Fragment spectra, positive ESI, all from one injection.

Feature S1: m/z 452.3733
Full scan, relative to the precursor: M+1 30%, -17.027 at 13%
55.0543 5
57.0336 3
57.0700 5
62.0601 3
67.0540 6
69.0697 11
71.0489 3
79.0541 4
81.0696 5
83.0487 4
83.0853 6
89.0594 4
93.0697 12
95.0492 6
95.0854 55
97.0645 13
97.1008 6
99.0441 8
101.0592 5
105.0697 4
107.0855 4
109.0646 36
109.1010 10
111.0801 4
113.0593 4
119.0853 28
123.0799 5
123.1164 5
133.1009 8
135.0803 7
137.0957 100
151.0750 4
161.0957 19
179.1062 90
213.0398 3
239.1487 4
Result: C27H50NO4+; most likely C27H46O4 as [M+NH4]+. No structure assigned. RT 429 s. CE 32.
Peaks:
55.0543 C4H7+
57.0700 C4H9+
67.0540 C5H7+
69.0697 C5H9+
81.0696 C6H9+
83.0487 C5H7O+
83.0853 C6H11+
93.0697 C7H9+
95.0492 C6H7O+
95.0854 C7H11+
97.0645 C6H9O+
97.1008 C7H13+
99.0441 C5H7O2+
101.0592 C5H9O2+
105.0697 C8H9+
109.0646 C7H9O+
109.1010 C8H13+
111.0801 C7H11O+
113.0593 C6H9O2+
119.0853 C9H11+
133.1009 C10H13+
135.0803 C9H11O+
137.0957 C9H13O+
161.0957 C11H13O+
179.1062 C11H15O2+

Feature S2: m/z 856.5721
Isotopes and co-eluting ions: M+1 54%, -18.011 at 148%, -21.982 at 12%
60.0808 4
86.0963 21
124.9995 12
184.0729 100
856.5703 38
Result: No annotation. RT 430 s. CE 32.

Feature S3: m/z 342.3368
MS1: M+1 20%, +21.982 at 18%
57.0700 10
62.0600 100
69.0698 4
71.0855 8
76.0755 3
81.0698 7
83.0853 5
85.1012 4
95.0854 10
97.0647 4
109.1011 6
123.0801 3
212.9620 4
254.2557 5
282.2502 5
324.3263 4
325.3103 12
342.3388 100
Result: N-acylethanolamine; NAE 19:0; C21H43NO2; [M+H]+. RT 430 s. CE 32.
Peaks:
57.0700 C4H9+
62.0600 C2H8NO+
69.0698 C5H9+
71.0855 C5H11+
81.0698 C6H9+
83.0853 C6H11+
95.0854 C7H11+
109.1011 C8H13+
324.3263 C21H42NO+ (loss of H2O)
325.3103 C21H41O2+ (loss of NH3)
342.3388 precursor

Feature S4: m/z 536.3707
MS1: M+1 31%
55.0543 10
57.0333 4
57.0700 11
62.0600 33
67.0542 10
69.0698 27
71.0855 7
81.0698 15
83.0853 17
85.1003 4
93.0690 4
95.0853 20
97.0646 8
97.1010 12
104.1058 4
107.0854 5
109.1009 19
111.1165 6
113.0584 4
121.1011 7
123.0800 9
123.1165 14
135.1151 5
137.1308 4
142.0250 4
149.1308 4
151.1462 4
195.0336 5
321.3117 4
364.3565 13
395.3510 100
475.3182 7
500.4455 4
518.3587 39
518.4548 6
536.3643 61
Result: LPE 22:1, C27H54NO7P, [M+H]+; lysophosphatidylethanolamine by its class-specific fragments. RT 430 s. CE 32.
Peaks:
55.0543 C4H7+
57.0333 C3H5O+
57.0700 C4H9+
62.0600 C2H8NO+
67.0542 C5H7+
69.0698 C5H9+
71.0855 C5H11+
81.0698 C6H9+
83.0853 C6H11+
85.1003 C6H13+
95.0853 C7H11+
97.0646 C6H9O+
97.1010 C7H13+
107.0854 C8H11+
109.1009 C8H13+
111.1165 C8H15+
142.0250 C2H9NO4P+
364.3565 C24H46NO+ (loss of C3H9O6P)
395.3510 C25H47O3+ (loss of C2H8NO4P)
475.3182 C25H48O6P+ (loss of C2H7NO)
518.3587 C27H53NO6P+ (loss of H2O)
536.3643 precursor

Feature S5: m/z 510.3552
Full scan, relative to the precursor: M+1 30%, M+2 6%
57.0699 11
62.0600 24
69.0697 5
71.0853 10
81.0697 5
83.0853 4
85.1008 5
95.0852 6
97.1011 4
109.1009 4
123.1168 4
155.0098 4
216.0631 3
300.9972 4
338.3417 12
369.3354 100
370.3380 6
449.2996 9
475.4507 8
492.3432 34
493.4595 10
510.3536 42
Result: [M+H]+ of LPE 20:0, C25H52NO7P (rule-based lipid annotation). RT 431 s. CE 32.
Peaks:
57.0699 C4H9+
62.0600 C2H8NO+
69.0697 C5H9+
71.0853 C5H11+
81.0697 C6H9+
85.1008 C6H13+
95.0852 C7H11+
97.1011 C7H13+
109.1009 C8H13+
155.0098 C3H8O5P+
338.3417 C22H44NO+ (loss of C3H9O6P)
369.3354 C23H45O3+ (loss of C2H8NO4P)
449.2996 C23H46O6P+ (loss of C2H7NO)
492.3432 C25H51NO6P+ (loss of H2O)
510.3536 precursor

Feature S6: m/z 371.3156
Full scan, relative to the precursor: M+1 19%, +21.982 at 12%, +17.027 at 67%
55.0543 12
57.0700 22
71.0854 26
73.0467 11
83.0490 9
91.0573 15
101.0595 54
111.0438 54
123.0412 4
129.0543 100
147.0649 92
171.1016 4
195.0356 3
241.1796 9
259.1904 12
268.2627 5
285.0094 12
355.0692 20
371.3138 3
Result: Formula C22H42O4, ion [M+H]+. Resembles Di(2-ethylhexyl) adipate (CCCCC(CC)COC(=O)CCCCC(=O)OCC(CC)CCCC) but not peak for peak; possibly an isomer. Class: Lipids and lipid-like molecules / Fatty Acyls. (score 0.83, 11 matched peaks). RT 432 s. CE 32.
Peaks:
55.0543 C4H7+
57.0700 C4H9+
71.0854 C5H11+
83.0490 C5H7O+
101.0595 C5H9O2+
111.0438 C6H7O2+
129.0543 C6H9O3+
147.0649 C6H11O4+
241.1796 C14H25O3+ (loss of C8H18O)
259.1904 C14H27O4+ (loss of C8H16)
371.3138 precursor

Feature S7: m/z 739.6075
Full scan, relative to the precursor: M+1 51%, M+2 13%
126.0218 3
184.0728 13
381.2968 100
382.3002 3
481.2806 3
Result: Ion formula C42H84NaO8+; adduct and structure open. RT 432 s. CE 32.
Peaks:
184.0728 C9H12O4+•

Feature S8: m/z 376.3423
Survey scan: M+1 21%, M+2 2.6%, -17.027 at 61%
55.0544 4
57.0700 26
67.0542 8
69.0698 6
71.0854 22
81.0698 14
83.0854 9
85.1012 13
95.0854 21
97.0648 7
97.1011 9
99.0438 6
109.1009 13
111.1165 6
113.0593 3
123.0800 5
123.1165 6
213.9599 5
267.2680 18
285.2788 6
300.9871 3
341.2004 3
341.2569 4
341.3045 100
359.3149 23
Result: [M+NH4]+ of C21H42O4. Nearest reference: MG 18:0; the fit is partial. (monoacylglycerol). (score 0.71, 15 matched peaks). RT 433 s. CE 32.
Peaks:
71.0854 C5H11+
81.0698 C6H9+
83.0854 C6H11+
85.1012 C6H13+
95.0854 C7H11+
97.1011 C7H13+
109.1009 C8H13+
111.1165 C8H15+
267.2680 C18H35O+ (loss of C3H11NO3)
285.2788 C18H37O2+ (loss of C3H9NO2)
341.3045 C21H41O3+ (loss of H2O + NH3)

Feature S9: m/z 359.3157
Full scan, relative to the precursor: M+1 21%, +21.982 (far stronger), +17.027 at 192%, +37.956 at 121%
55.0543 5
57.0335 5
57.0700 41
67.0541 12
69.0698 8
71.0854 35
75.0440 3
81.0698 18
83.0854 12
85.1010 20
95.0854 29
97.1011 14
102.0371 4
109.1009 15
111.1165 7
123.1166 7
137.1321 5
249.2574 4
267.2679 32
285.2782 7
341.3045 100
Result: Ion formula C21H43O4+; adduct and structure open. Likely class: Glycerolipids. RT 433 s. CE 32.
Peaks:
55.0543 C4H7+
57.0335 C3H5O+
57.0700 C4H9+
67.0541 C5H7+
69.0698 C5H9+
71.0854 C5H11+
81.0698 C6H9+
83.0854 C6H11+
85.1010 C6H13+
95.0854 C7H11+
97.1011 C7H13+
109.1009 C8H13+
111.1165 C8H15+
137.1321 C10H17+
267.2679 C18H35O+ (loss of C3H8O3)
285.2782 C18H37O2+ (loss of C3H6O2)
341.3045 C21H41O3+ (loss of H2O)

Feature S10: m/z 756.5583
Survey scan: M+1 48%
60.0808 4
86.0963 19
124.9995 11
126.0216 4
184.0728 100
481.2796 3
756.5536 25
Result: phosphatidylcholine; PC 34:3; C42H78NO8P; [M+H]+. RT 434 s. CE 32.
Peaks:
60.0808 C3H10N+
86.0963 C5H12N+
124.9995 C2H6O4P+
184.0728 C5H15NO4P+
756.5536 precursor

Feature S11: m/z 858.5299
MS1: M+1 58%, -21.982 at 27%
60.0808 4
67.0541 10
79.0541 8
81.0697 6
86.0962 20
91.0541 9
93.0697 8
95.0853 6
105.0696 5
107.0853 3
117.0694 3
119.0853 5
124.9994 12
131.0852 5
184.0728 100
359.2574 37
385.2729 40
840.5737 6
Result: C48H77NO10P+; most likely C48H76NO10P as [M+H]+. No structure assigned. Likely class: Glycerophospholipids. RT 434 s. CE 32.
Peaks:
60.0808 C3H10N+
67.0541 C5H7+
79.0541 C6H7+
81.0697 C6H9+
86.0962 C5H12N+
91.0541 C7H7+
93.0697 C7H9+
95.0853 C7H11+
105.0696 C8H9+
119.0853 C9H11+
124.9994 C2H6O4P+
131.0852 C10H11+
184.0728 C5H15NO4P+
359.2574 C23H35O3+

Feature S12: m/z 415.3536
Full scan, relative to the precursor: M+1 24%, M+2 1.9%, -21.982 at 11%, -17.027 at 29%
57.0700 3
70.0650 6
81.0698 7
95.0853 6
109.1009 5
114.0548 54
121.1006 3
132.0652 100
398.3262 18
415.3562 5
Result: C23H47N2O4+; most likely C23H43NO4 as [M+NH4]+. No structure assigned. RT 434 s. CE 32.
Peaks:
70.0650 C4H8N+
81.0698 C6H9+
95.0853 C7H11+
109.1009 C8H13+
114.0548 C5H8NO2+
132.0652 C5H10NO3+
398.3262 C23H44NO4+ (loss of NH3)
415.3562 precursor

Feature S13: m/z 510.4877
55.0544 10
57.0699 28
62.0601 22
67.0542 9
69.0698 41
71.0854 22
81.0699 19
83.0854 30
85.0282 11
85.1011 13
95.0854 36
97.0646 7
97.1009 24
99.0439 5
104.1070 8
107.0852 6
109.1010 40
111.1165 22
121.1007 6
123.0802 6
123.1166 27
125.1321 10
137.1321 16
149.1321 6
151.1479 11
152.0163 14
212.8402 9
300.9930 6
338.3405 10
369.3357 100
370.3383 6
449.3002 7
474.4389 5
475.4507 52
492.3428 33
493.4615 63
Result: Ion formula C32H64NO3+; adduct and structure open. RT 435 s. CE 32.
Peaks:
55.0544 C4H7+
57.0699 C4H9+
67.0542 C5H7+
69.0698 C5H9+
71.0854 C5H11+
81.0699 C6H9+
83.0854 C6H11+
85.0282 C4H5O2+
85.1011 C6H13+
95.0854 C7H11+
97.0646 C6H9O+
97.1009 C7H13+
99.0439 C5H7O2+
107.0852 C8H11+
109.1010 C8H13+
111.1165 C8H15+
125.1321 C9H17+
137.1321 C10H17+
149.1321 C11H17+
151.1479 C11H19+
338.3405 C22H44NO+ (loss of C10H20O2)
369.3357 C23H45O3+ (loss of C9H19N)
475.4507 C32H59O2+ (loss of H2O + NH3)
493.4615 C32H61O3+ (loss of NH3)

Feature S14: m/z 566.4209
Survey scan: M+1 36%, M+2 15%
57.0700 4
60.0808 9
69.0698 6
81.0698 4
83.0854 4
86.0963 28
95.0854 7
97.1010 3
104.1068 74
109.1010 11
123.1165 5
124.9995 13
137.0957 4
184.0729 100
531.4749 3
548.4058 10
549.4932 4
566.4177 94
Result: Lipid: LPC 21:0 (C29H60NO7P, [M+H]+). Branching and the place of the chain on the backbone are not determined. RT 435 s. CE 32.
Peaks:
60.0808 C3H10N+
69.0698 C5H9+
81.0698 C6H9+
83.0854 C6H11+
86.0963 C5H12N+
95.0854 C7H11+
104.1068 C5H14NO+
109.1010 C8H13+
124.9995 C2H6O4P+
137.0957 C9H13O+
184.0729 C5H15NO4P+
548.4058 C29H59NO6P+ (loss of H2O)
566.4177 precursor

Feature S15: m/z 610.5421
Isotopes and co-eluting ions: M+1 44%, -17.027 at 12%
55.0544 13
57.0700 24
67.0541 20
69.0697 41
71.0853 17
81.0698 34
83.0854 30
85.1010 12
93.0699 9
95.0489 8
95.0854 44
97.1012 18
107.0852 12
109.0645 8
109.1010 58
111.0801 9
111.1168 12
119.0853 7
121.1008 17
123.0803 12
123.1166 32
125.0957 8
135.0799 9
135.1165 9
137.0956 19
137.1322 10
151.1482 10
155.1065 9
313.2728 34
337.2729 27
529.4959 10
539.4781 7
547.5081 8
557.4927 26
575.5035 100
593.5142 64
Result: Lipid: DG 16:0_18:2 (C37H68O5, [M+NH4]+). RT 435 s. CE 32.
Peaks:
55.0544 C4H7+
57.0700 C4H9+
67.0541 C5H7+
69.0697 C5H9+
71.0853 C5H11+
81.0698 C6H9+
83.0854 C6H11+
85.1010 C6H13+
93.0699 C7H9+
95.0489 C6H7O+
95.0854 C7H11+
97.1012 C7H13+
107.0852 C8H11+
109.0645 C7H9O+
109.1010 C8H13+
111.0801 C7H11O+
111.1168 C8H15+
119.0853 C9H11+
125.0957 C8H13O+
135.0799 C9H11O+
135.1165 C10H15+
137.0956 C9H13O+
137.1322 C10H17+
151.1482 C11H19+
155.1065 C9H15O2+
313.2728 C19H37O3+
337.2729 C21H37O3+
529.4959 C36H65O2+ (loss of CH7NO3)
539.4781 C37H63O2+ (loss of H9NO3)
547.5081 C36H67O3+ (loss of CH5NO2)
557.4927 C37H65O3+ (loss of 2 H2O + NH3)
575.5035 C37H67O4+ (loss of H2O + NH3)
593.5142 C37H69O5+ (loss of NH3)

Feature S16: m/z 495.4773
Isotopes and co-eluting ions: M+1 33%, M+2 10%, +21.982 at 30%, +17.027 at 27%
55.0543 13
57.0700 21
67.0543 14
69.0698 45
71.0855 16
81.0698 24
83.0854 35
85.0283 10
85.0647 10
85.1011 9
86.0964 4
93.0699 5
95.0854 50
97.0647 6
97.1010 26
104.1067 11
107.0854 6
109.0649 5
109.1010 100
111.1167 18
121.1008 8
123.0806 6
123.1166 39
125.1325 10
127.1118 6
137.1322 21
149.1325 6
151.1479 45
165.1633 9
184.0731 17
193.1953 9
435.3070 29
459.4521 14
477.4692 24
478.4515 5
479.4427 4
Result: Ion formula probably C32H63O3+. This ion alone may not settle the call. RT 436 s. CE 32.
Peaks:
55.0543 C4H7+
57.0700 C4H9+
67.0543 C5H7+
69.0698 C5H9+
71.0855 C5H11+
81.0698 C6H9+
83.0854 C6H11+
85.0283 C4H5O2+
85.0647 C5H9O+
85.1011 C6H13+
93.0699 C7H9+
95.0854 C7H11+
97.0647 C6H9O+
97.1010 C7H13+
107.0854 C8H11+
109.0649 C7H9O+
109.1010 C8H13+
111.1167 C8H15+
125.1325 C9H17+
127.1118 C8H15O+
137.1322 C10H17+
149.1325 C11H17+
151.1479 C11H19+
165.1633 C12H21+
193.1953 C14H25+
459.4521 C32H59O+ (loss of 2 H2O)
479.4427 C31H59O3+ (loss of CH4)

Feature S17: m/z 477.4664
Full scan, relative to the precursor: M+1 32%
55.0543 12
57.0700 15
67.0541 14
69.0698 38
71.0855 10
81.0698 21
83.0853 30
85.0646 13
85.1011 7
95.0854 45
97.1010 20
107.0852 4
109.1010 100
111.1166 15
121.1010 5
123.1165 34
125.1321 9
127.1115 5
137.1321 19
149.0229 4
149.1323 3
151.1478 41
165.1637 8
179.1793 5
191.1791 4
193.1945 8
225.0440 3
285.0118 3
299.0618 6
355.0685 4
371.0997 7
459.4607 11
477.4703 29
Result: Ion formula C32H61O2+; adduct and structure open. RT 437 s. CE 32.
Peaks:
55.0543 C4H7+
57.0700 C4H9+
67.0541 C5H7+
69.0698 C5H9+
71.0855 C5H11+
81.0698 C6H9+
83.0853 C6H11+
85.0646 C5H9O+
85.1011 C6H13+
95.0854 C7H11+
97.1010 C7H13+
107.0852 C8H11+
109.1010 C8H13+
111.1166 C8H15+
125.1321 C9H17+
127.1115 C8H15O+
137.1321 C10H17+
151.1478 C11H19+
165.1637 C12H21+
179.1793 C13H23+
193.1945 C14H25+
477.4703 precursor

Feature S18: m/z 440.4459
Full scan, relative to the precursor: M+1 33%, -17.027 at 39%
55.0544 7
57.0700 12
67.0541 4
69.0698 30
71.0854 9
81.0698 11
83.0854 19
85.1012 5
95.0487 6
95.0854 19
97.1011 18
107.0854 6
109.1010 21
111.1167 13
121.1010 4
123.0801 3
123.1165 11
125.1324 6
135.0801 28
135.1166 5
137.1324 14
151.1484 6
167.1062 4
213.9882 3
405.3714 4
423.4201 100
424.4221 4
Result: Ion formula C28H58NO2+; adduct and structure open. RT 438 s. CE 32.
Peaks:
55.0544 C4H7+
57.0700 C4H9+
67.0541 C5H7+
69.0698 C5H9+
71.0854 C5H11+
81.0698 C6H9+
83.0854 C6H11+
85.1012 C6H13+
95.0487 C6H7O+
95.0854 C7H11+
97.1011 C7H13+
107.0854 C8H11+
109.1010 C8H13+
111.1167 C8H15+
125.1324 C9H17+
135.1166 C10H15+
137.1324 C10H17+
151.1484 C11H19+
423.4201 C28H55O2+ (loss of NH3)

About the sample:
Organism: Mus musculus
MS platform: Thermo Q Exactive HF hybrid Orbitrap
Material: liver
Medium: standard chow diet
Project: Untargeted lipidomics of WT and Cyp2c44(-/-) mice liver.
